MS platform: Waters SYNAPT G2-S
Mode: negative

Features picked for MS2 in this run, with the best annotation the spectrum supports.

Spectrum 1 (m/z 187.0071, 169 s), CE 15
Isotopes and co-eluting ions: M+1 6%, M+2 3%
strong (>30%): 107.050 [C7H7O- (loss of SO3)]
medium (5-30%): 108.054 187.007 [precursor]
Best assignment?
The ion is C7H7O4S-. Confidence 1.00.

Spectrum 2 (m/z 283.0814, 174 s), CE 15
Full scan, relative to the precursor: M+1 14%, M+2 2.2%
strong (>30%): 107.050 [C7H7O-]
medium (5-30%): 85.029 [C4H5O2-] 108.053
weak (<5%): 87.008 [C3H3O3-] 99.009 [C4H3O3-] 105.034 [C7H5O-] 106.042 117.021
Annotation?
[M-H]- of C13H16O7. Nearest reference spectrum P-cresol glucuronide, OC1C(O)C(Oc2ccc(C)cc2)OC(C(=O)O)C1O; the fit is partial, so an isomer is as likely.

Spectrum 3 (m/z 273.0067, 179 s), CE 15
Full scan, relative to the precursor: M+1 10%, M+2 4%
strong (>30%): 193.050 [C10H9O4- (loss of SO3)]
medium (5-30%): 121.029 [C7H5O2-] 149.025 [C8H5O3-] 194.055
weak (<5%): 122.038 123.044 191.035 [C10H7O4- (loss of H2O3S)]
Which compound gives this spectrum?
C10H9O7S-; most likely C10H10O7S as [M-H]-. No structure assigned. Confidence 0.99.

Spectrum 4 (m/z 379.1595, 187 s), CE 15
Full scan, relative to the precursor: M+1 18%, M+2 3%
strong (>30%): 379.160 [precursor]
medium (5-30%): 85.030 [C4H5O2-] 113.024 [C5H5O3-] 185.118 [C10H17O3-] 186.123 193.035 [C6H9O7-] 203.130 [C10H19O4-]
weak (<5%): 75.010 [C2H3O3-] 113.096 [C7H13O-] 123.118 [C9H15-] 157.124 [C9H17O2-] 207.102 [C12H15O3-] 319.135 361.151 [C16H25O9- (loss of H2O)]
What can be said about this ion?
The ion is C16H27O10-. Confidence 0.97.

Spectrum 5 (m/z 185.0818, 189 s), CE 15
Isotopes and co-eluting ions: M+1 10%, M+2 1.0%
strong (>30%): 107.050 [C7H7O- (loss of C2H6O3)] 123.082 [C8H11O- (loss of CH2O3)]
medium (5-30%): 108.053 120.153 121.064 141.091 [C8H13O2- (loss of CO2)] 185.084 [precursor]
weak (<5%): 58.052 68.006 95.050 119.052 142.094 168.040 180.100
What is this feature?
C9H13O4-; most likely C9H14O4 as [M-H]-. No structure assigned. Confidence 0.92.
Chance of each structure for C9H14O4 [M-H]-: 0.06 1,1-Cyclopentanediacetic acid, O=C(O)CC1(CC(=O)O)CCCC1; 0.04 2-[3-(carboxymethyl)cyclopentyl]acetic acid, O=C(O)CC1CCC(CC(=O)O)C1; 0.90 not listed

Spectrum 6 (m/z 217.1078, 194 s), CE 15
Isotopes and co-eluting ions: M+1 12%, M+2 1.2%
strong (>30%): 171.103 [C9H15O3- (loss of CH2O2)]
medium (5-30%): 122.038 137.096 155.107 [C9H15O2- (loss of CH2O3)] 172.103 217.109 [precursor]
weak (<5%): 125.095 125.101 147.082 150.031 159.065 201.112 202.025 204.985
Annotation?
The ion is C10H17O5-. Confidence 1.00.

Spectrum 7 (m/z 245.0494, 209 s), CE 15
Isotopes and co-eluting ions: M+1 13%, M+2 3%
strong (>30%): 165.093 [C10H13O2- (loss of SO3)]
medium (5-30%): 121.030 [C7H5O2-] 122.038 147.083 [C10H11O- (loss of H2O4S)] 166.095
weak (<5%): 135.082 163.076 245.050 [precursor]
What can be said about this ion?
C10H13O5S-; most likely C10H14O5S as [M-H]-. No structure assigned. Confidence 1.00.
Chance of each structure for C10H14O5S [M-H]-: 0.14 CC(C)c1ccc(CO)cc1OS(=O)(=O)O (in silico); 0.86 not listed

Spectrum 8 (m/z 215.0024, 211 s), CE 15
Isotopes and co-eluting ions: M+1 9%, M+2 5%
strong (>30%): 135.045 [C8H7O2- (loss of SO3)]
medium (5-30%): 134.037 136.049
Which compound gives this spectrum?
C8H7O5S-; most likely C8H8O5S as [M-H]-. No structure assigned. Confidence 1.00.
Chance of each structure for C8H8O5S [M-H]-: 0.21 (5-ethenyl-2-hydroxyphenyl)oxidanesulfonic acid, C=Cc1ccc(O)c(OS(=O)(=O)O)c1; 0.05 (4-ethenyl-2-hydroxyphenyl) hydrogen sulfate, C=Cc1ccc(OS(=O)(=O)O)c(O)c1 (in silico); 0.74 not listed
